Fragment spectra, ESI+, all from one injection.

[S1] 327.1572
	103.054[3]
	105.070[2]
	120.081[6]
	121.065[6] C8H9O+
	123.080[2]
	131.049[13] C9H7O+
	133.065[42] C9H9O+
	135.080[8] C9H11O+
	137.060[100] C8H9O2+
	145.065[8] C10H9O+
	147.080[2]
	149.059[2]
	151.075[15] C9H11O2+
	163.075[86] C10H11O2+
	171.080[2]
	175.076[3]
	177.091[2]
	189.091[3]
	203.107[3]
	235.112[3]
	263.106[5] C18H15O2+
	295.133[6] C19H19O3+
Result: The ion is C20H23O4+. Confidence 1.00. RT 4.0 min.
Structure candidates, most likely first: Secoisolariciresinol, COc1cc(CC(CO)C(CO)Cc2ccc(O)c(OC)c2)ccc1O as [M+H-2H2O]+ 0.30; COc1ccc2c(c1)CC(C1COc3ccc(OC)cc3C1)CO2 as [M+H]+ 0.03; something else 0.67

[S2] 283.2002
	82.065[100] C5H8N+
	84.081[97] C5H10N+
	98.060[5] C5H8NO+
	130.086[33] C6H12NO2+
	154.123[10] C9H16NO+
	156.138[8] C9H18NO+
	168.139[5] C10H18NO+
	192.175[1]
	202.159[6] C14H20N+
	219.185[38] C14H23N2+
	237.196[65] C14H25N2O+
	238.180[1]
	242.048[5]
	265.191[1]
	283.201[29] C15H27N2O3+ (precursor)
Result: The ion is C15H27N2O3+. Class: Carboxylic acids and derivatives. Confidence 0.96. RT 3.5 min.

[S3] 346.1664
	71.086[25] C5H11+
	81.070[11] C6H9+
	86.097[16] C5H12N+
	93.070[10] C7H9+
	95.086[13] C7H11+
	99.080[36] C6H11O+
	123.081[22] C8H11O+
	126.022[60] C2H8NO3S+
	130.050[12] C5H8NO3+
	137.096[11] C9H13O+
	173.128[11]
	175.149[13] C13H19+
	177.127[42] C12H17O+
	179.107[17] C11H15O2+
	179.143[14] C12H19O+
	192.148[11]
	193.159[57] C13H21O+
	204.069[11] C8H14NO3S+
	220.064[41] C8H14NO4S+
	221.154[100] C14H21O2+
	232.064[31] C9H14NO4S+
	248.095[15] C10H18NO4S+
Result: The ion is C16H28NO5S+. Confidence 0.99. RT 3.7 min.

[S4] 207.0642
	84.960[6]
	91.054[13] C7H7+
	95.086[3]
	119.049[54] C8H7O+
	123.080[3]
	123.955[3]
	125.986[2]
	129.070[5] C10H9+
	133.035[2]
	143.997[2]
	147.044[60] C9H7O2+
	147.117[2]
	149.096[2]
	151.039[3]
	157.040[4]
	161.059[3]
	161.096[4]
	175.039[100] C10H7O3+
	179.070[5] C10H11O3+
	189.091[3]
	192.042[20] C10H8O4+•
	207.065[55] C11H11O4+ (precursor)
Result: The ion is C11H11O4+. Confidence 1.00. RT 3.6 min.

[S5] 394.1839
	81.070[1]
	84.081[4]
	86.096[4]
	126.022[2]
	131.050[1]
	137.060[31] C8H9O2+
	137.133[1]
	152.032[1]
	163.075[55] C10H11O2+
	175.075[100] C11H11O2+
	185.059[1]
	186.019[1]
	189.090[1]
	191.070[4] C11H11O3+
	205.086[10] C12H13O3+
	209.081[12] C11H13O4+
	217.085[8] C13H13O3+
	231.135[1]
	233.191[1]
	235.096[78] C13H15O4+
	297.063[1]
	341.137[4]
Result: C20H28NO7+; most likely C20H24O7 as [M+NH4]+. No structure assigned. Confidence 0.99. RT 4.0 min.

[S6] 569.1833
	57.034[3]
	69.034[3]
	73.028[9] C3H5O2+
	85.028[6] C4H5O2+
	97.028[7] C5H5O2+
	107.049[100] C7H7O+
	115.039[5] C5H7O3+
	127.039[4]
	145.049[2]
	149.060[7] C9H9O2+
	151.039[3]
	169.049[18] C8H9O4+
	193.049[4] C10H9O4+
	211.060[6] C10H11O5+
	235.060[6] C12H11O5+
	275.091[24] C15H15O5+
	287.091[5] C16H15O5+
	299.091[3]
	317.102[4] C17H17O6+
	341.102[5] C19H17O6+
	353.101[6]
	365.102[3]
Result: The ion is C26H33O14+. Class: Flavonoids. Confidence 1.00. RT 3.6 min.

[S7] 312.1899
	84.081[65] C5H10N+
	165.102[15] C9H13N2O+
	168.102[2]
	189.102[1]
	191.154[2]
	217.049[1]
	221.164[1]
	231.148[2]
	248.176[11] C14H22N3O+
	249.159[1]
	266.186[100] C14H24N3O2+
	312.191[6] C15H26N3O4+ (precursor)
Result: Formula only (level 4): C15H25N3O4, [M+H]+. RT 3.9 min.

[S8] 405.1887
	107.049[4]
	131.049[6] C9H7O+
	133.065[3]
	137.060[3]
	145.065[2]
	147.044[2]
	151.075[5] C9H11O2+
	161.060[10] C10H9O2+
	163.075[20] C10H11O2+
	167.070[100] C9H11O3+
	173.060[2]
	175.075[2]
	179.070[2]
	181.086[7] C10H13O3+
	187.075[3]
	193.086[25] C11H13O3+
	201.091[2]
	219.101[2]
	233.117[2]
	237.111[2]
	291.102[2]
	323.127[2]
Result: The ion is C22H29O7+. Confidence 1.00. RT 3.8 min.

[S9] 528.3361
	70.065[15] C4H8N+
	72.081[69] C4H10N+
	86.096[70] C5H12N+
	116.071[87] C5H10NO2+
	120.081[24] C8H10N+
	169.134[9] C9H17N2O+
	171.149[68] C9H19N2O+
	183.113[10] C9H15N2O2+
	187.144[44] C9H19N2O2+
	199.144[100] C10H19N2O2+
	201.123[20] C9H17N2O3+
	215.139[30] C10H19N2O3+
	229.155[31] C11H21N2O3+
	237.123[15] C12H17N2O3+
	239.211[13] C14H27N2O+
	256.165[15] C12H22N3O3+
	267.206[15] C15H27N2O2+
	282.181[84] C14H24N3O3+
	296.196[21] C15H26N3O3+
	300.191[73] C14H26N3O4+
	367.269[33]
	385.281[10] C19H37N4O4+
Result: C25H46N5O7+; most likely C25H45N5O7 as [M+H]+. No structure assigned. Confidence 1.00. RT 3.6 min.
Structure candidates for C25H45N5O7 [M+H]+, most likely first: CC(C)CC(NC(=O)C(NC(=O)C(NC(=O)C(N)C(C)C)C(C)C)C(C)O)C(=O)N1CCCC1C(=O)O (in silico) 0.07; CCC(C)C(NC(=O)C(NC(=O)C(NC(=O)C(N)C(C)C)C(C)C)C(C)O)C(=O)N1CCCC1C(=O)O (in silico) 0.04; something else 0.89

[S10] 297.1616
	84.081[59] C5H10N+
	128.070[6] C6H10NO2+
	130.086[18] C6H12NO2+
	134.096[9] C9H12N+
	168.084[24] C9H14NS+
	180.084[18] C10H14NS+
	190.159[7] C13H20N+
	200.143[8] C14H18N+
	201.073[8] C13H13S+
	202.159[9] C14H20N+
	207.112[12] C11H15N2O2+
	217.170[7] C14H21N2+
	234.131[32] C14H20NS+
	236.146[30] C14H22NS+
	241.100[6] C11H17N2O2S+
	252.142[24] C14H22NOS+
	261.159[13] C15H21N2O2+
	263.175[8] C15H23N2O2+
	264.183[45] C15H24N2O2+•
	279.171[16]
	280.136[8] C15H22NO2S+
	297.163[100] C15H25N2O2S+ (precursor)
Result: Tentative composition C15H25N2O2S+. Confidence 0.59. RT 3.5 min.

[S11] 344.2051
	60.081[28] C3H10N+
	70.065[7] C4H8N+
	72.081[35] C4H10N+
	84.081[5] C5H10N+
	85.028[49] C4H5O2+
	86.096[68] C5H12N+
	95.085[65] C7H11+
	109.101[7] C8H13+
	116.071[10] C5H10NO2+
	137.096[27] C9H13O+
	144.102[9] C7H14NO2+
	155.107[8] C9H15O2+
	165.091[15] C10H13O2+
	185.165[48]
	199.180[6]
	213.160[7]
	221.117[5]
	239.128[100] C13H19O4+
	245.186[8]
	267.123[9] C14H19O5+
	285.133[36] C14H21O6+
	344.206[76] C17H30NO6+ (precursor)
Result: Level 3: CAR 10:2;O2 | C17H29NO6 | [M+H]+. RT 3.4 min.

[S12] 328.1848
	70.065[2]
	72.081[2]
	74.071[5]
	81.070[2]
	82.065[2]
	84.081[6] C5H10N+
	86.096[100] C5H12N+
	112.112[2]
	119.086[1]
	127.087[21] C6H11N2O+
	132.102[18] C6H14NO2+
	140.107[8] C8H14NO+
	155.081[13] C7H11N2O2+
	157.134[7] C8H17N2O+
	161.046[6]
	183.113[3]
	197.092[99] C9H13N2O3+
	203.072[1]
	205.086[2]
	264.170[21] C14H22N3O2+
	265.155[12] C14H21N2O3+
	310.177[11] C15H24N3O4+
Result: C15H26N3O5+; most likely C15H25N3O5 as [M+H]+. No structure assigned. Class: Carboxylic acids and derivatives. Confidence 0.95. RT 3.7 min.
Structure candidates for C15H25N3O5 [M+H]+, most likely first: CC(C)CC(NC(=O)CC1N=C(O)C(C(C)C)N=C1O)C(=O)O (in silico) 0.13; something else 0.87

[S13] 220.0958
	105.070[15] C8H9+
	107.049[8] C7H7O+
	120.081[9] C8H10N+
	129.070[7] C10H9+
	130.065[13] C9H8N+
	131.049[7] C9H7O+
	131.085[7] C10H11+
	146.096[14] C10H12N+
	150.059[5]
	152.057[6]
	155.029[8]
	156.050[5]
	156.081[11] C11H10N+
	157.065[6] C11H9O+
	159.081[7] C11H11O+
	159.117[7]
	174.069[8]
	174.091[100] C11H12NO+
	189.091[31]
	190.094[10]
	201.091[13]
	220.096[54] C12H14NO3+ (precursor)
Result: The ion is C12H14NO3+. Confidence 0.98. RT 3.7 min.

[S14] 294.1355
	67.054[12] C5H7+
	84.081[13] C5H10N+
	88.039[13] C3H6NO2+
	93.070[18] C7H9+
	95.085[80] C7H11+
	99.026[12] C5H7S+
	109.101[100] C8H13+
	119.086[15] C9H11+
	120.011[35] C3H6NO2S+
	121.065[6] C8H9O+
	122.027[85] C3H8NO2S+
	126.091[21] C7H12NO+
	127.057[10] C7H11S+
	127.112[6] C8H15O+
	137.096[43] C9H13O+
	155.107[75] C9H15O2+
	180.063[11]
	216.106[8] C10H18NO2S+
	230.121[9] C11H20NO2S+
	258.115[10] C12H20NO3S+
	276.126[12] C12H22NO4S+
	276.160[6]
Result: C12H24NO5S+; most likely C12H23NO5S as [M+H]+. No structure assigned. Class: Carboxylic acids and derivatives. Confidence 0.98. RT 3.4 min.
Structure candidates for C12H23NO5S [M+H]+, most likely first: CCCCCC(O)C(CC(=O)O)SCC(N)C(=O)O (in silico) 0.08; CCCCC(O)CC(CC(=O)O)SCC(N)C(=O)O (in silico) 0.03; something else 0.89

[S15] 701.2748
	70.065[7] C4H8N+
	86.096[7] C5H12N+
	179.055[33] C6H11O6+
	180.063[5] C7H11NNaO3+
	285.122[4]
	315.109[4] C15H15N4O4+
	320.115[4]
	321.121[75] C17H18N2NaO3+
	327.131[38] C16H20N2NaO4+
	345.142[65]
	365.110[4]
	379.127[16]
	442.209[17] C25H29N3NaO3+
	468.188[38] C26H27N3NaO4+
	469.198[6]
	472.185[29]
	486.199[100] C26H29N3NaO5+
	512.178[44] C27H27N3NaO6+
	513.190[22]
	514.194[6]
	625.263[18]
	669.252[57] C34H38N4NaO9+
Result: C35H42N4NaO10+; most likely C35H42N4O10 as [M+Na]+. No structure assigned. Confidence 0.92. RT 3.9 min.
Structure candidates for C35H42N4O10 [M+Na]+, most likely first: Hv-NCC-1, COC(=O)C1C(=O)c2c([nH]c(Cc3[nH]c(C=O)c(C)c3CCO)c2C)C1c1[nH]c(CC2NC(=O)C(C(O)CO)=C2C)c(C)c1CCC(=O)O 0.40; something else 0.60

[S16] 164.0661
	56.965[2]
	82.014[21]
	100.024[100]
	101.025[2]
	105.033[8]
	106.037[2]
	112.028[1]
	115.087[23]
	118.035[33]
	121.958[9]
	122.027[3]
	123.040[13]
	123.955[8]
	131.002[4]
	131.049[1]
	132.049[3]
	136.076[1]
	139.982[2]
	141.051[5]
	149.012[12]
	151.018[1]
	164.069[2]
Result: No confident match or formula. RT 3.8 min.

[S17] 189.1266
	91.054[3] C7H7+
	105.070[3] C8H9+
	119.085[5] C9H11+
	133.101[1]
	143.086[1]
	144.045[6]
	145.101[11] C11H13+
	146.060[3]
	147.080[4] C10H11O+
	147.117[10] C11H15+
	148.019[1]
	149.012[3]
	156.093[14] C12H12+•
	159.117[10] C12H15+
	161.096[3] C11H13O+
	161.132[3] C12H17+
	164.984[9]
	165.986[4]
	166.029[3]
	171.117[49] C13H15+
	174.104[3]
	189.127[100] C13H17O+ (precursor)
Result: The ion is C13H17O+. Confidence 1.00. RT 3.5 min.

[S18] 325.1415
	84.081[2]
	86.097[2]
	119.086[2]
	131.049[9] C9H7O+
	137.060[34] C8H9O2+
	147.080[4] C10H11O+
	151.075[1]
	161.060[6] C10H9O2+
	163.075[18] C10H11O2+
	169.065[16] C12H9O+
	175.075[100] C11H11O2+
	186.067[2]
	187.075[2]
	189.091[11] C12H13O2+
	201.091[12] C13H13O2+
	233.096[3]
	241.074[1]
	261.091[4]
	265.122[3]
	289.180[2]
	293.117[5] C19H17O3+
	325.141[19] C20H21O4+ (precursor)
Result: The ion is C20H21O4+. Confidence 0.99. RT 4.0 min.
Structure candidates for C20H22O5 [M+H-H2O]+, most likely first: COc1cc(C=CCOCC=Cc2ccc(O)c(OC)c2)ccc1O 0.10; COc1cc(C2CCc3cc(C=CCO)cc(OC)c3O2)ccc1O 0.05; something else 0.85

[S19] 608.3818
	70.065[5]
	72.081[2]
	73.065[1]
	86.096[7]
	87.044[11] C4H7O2+
	89.060[100] C4H9O2+
	116.071[3]
	117.091[1]
	120.081[2]
	131.070[3]
	133.086[52] C6H13O3+
	136.076[3]
	177.112[7] C8H17O4+
	201.123[1]
	447.347[2]
Result: The ion is C26H58NO14+. Class: Organooxygen compounds. Confidence 0.99. RT 3.5 min.

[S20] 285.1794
	57.070[5] C4H9+
	72.081[8] C4H10N+
	81.070[5] C6H9+
	84.081[5] C5H10N+
	86.096[21] C5H12N+
	93.070[6] C7H9+
	95.086[6] C7H11+
	98.096[40] C6H12N+
	112.112[14] C7H14N+
	123.044[6] C7H7O2+
	126.055[27] C6H8NO2+
	126.091[100] C7H12NO+
	132.102[7] C6H14NO2+
	140.107[18] C8H14NO+
	154.050[10] C7H8NO3+
	154.086[20] C8H12NO2+
	158.118[12] C8H16NO2+
	165.091[6] C10H13O2+
	241.155[6] C12H21N2O3+
	257.185[10] C13H25N2O3+
	266.186[16]
	285.182[8] C14H25N2O4+ (precursor)
Result: The ion is C14H25N2O4+. Confidence 0.99. RT 3.8 min.

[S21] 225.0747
	58.065[6]
	60.081[3]
	91.054[4] C7H7+
	93.070[9]
	113.964[11]
	119.049[20] C8H7O+
	121.065[9]
	126.022[3]
	131.974[4]
	141.921[9]
	141.958[12]
	147.044[29] C9H7O2+
	155.975[6]
	159.932[6]
	159.969[10]
	165.055[23]
	166.059[4]
	175.039[100] C10H7O3+
	177.956[4]
	192.041[14] C10H8O4+•
	200.972[5]
	207.065[96] C11H11O4+
Result: Formula C11H12O5, ion [M+H]+. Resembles Sinapic acid (COc1cc(C=CC(=O)O)cc(OC)c1O) but not peak for peak; possibly an isomer. (Cinnamic acids and derivatives). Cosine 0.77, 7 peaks. RT 3.6 min.

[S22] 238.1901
	57.070[2]
	95.060[100] C5H7N2+
	95.085[1]
	109.101[1]
	112.087[73] C5H10N3+
	127.112[1]
	163.977[1]
	167.993[2]
	177.992[6]
	197.117[1]
	220.181[13] C13H22N3+
	238.191[64] C13H24N3O+ (precursor)
Result: C13H24N3O+; most likely C13H23N3O as [M+H]+. No structure assigned. Class: Fatty Acyls. Confidence 0.99. RT 3.9 min.

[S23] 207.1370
	67.054[10] C5H7+
	84.960[10]
	85.065[19] C5H9O+
	93.070[6] C7H9+
	95.085[100] C7H11+
	105.070[7] C8H9+
	107.085[19] C8H11+
	113.060[13] C6H9O2+
	119.085[19] C9H11+
	121.101[15] C9H13+
	123.080[89] C8H11O+
	123.117[6] C9H15+
	135.117[11] C10H15+
	137.096[7] C9H13O+
	147.080[9] C10H11O+
	147.117[17] C11H15+
	149.096[48] C10H13O+
	151.148[8] C11H19+
	161.132[29] C12H17+
	165.127[16] C11H17O+
	189.127[32] C13H17O+
	207.138[38] C13H19O2+ (precursor)
Result: The ion is C13H19O2+. Confidence 1.00. RT 3.5 min.
Structure candidates for C13H18O2 [M+H]+, most likely first: 4-Oxo-b-ionone, CC(=O)C=CC1=C(C)C(=O)CCC1(C)C 0.08; 3,5,5-trimethyl-4-[(E)-3-oxobut-1-enyl]cyclohex-2-en-1-one, CC(=O)C=CC1C(C)=CC(=O)CC1(C)C 0.05; something else 0.87

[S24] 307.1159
	70.065[1]
	84.081[5]
	126.091[13]
	131.049[8] C9H7O+
	137.060[33] C8H9O2+
	138.091[4]
	139.039[100] C7H7O3+
	146.027[3]
	151.075[3]
	152.071[2]
	153.054[4] C8H9O3+
	163.075[11] C10H11O2+
	164.070[16]
	165.055[4] C9H9O3+
	182.082[2]
	201.094[3]
	215.118[2]
	216.043[2]
	288.126[2]
	288.197[2]
	289.107[2]
	307.114[3] C16H19O6+ (precursor)
Result: C16H19O6+; most likely C16H18O6 as [M+H]+. No structure assigned. Class: Linear 1,3-diarylpropanoids. Confidence 0.96. RT 3.6 min.
Structure candidates for C16H18O6 [M+H]+, most likely first: COc1cc(CC(O)Cc2c(O)cc(O)cc2O)ccc1O (in silico) 0.18; COc1ccc(C(CCO)c2c(O)cc(O)cc2O)cc1O 0.05; something else 0.77

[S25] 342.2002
	84.081[3]
	85.040[2]
	86.096[95] C5H12N+
	95.085[2]
	113.035[3]
	131.049[3]
	132.102[19] C6H14NO2+
	137.060[36] C8H9O2+
	141.102[22] C7H13N2O+
	147.080[2]
	154.122[2]
	161.060[2]
	163.075[8] C10H11O2+
	169.097[23] C8H13N2O2+
	175.075[35] C11H11O2+
	187.076[3]
	188.083[4]
	211.108[100] C10H15N2O3+
Result: C16H28N3O5+; most likely C16H27N3O5 as [M+H]+. No structure assigned. Class: Carboxylic acids and derivatives. Confidence 0.94. RT 3.9 min.

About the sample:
Organism or sample type: Ursus arctos
MS platform: Q Exactive
Material: feces
Method: LC-MS/MS, Q Exactive, DDA
Extract: 50% methanol
Study: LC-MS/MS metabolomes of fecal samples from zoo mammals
Keywords: Feces
Repository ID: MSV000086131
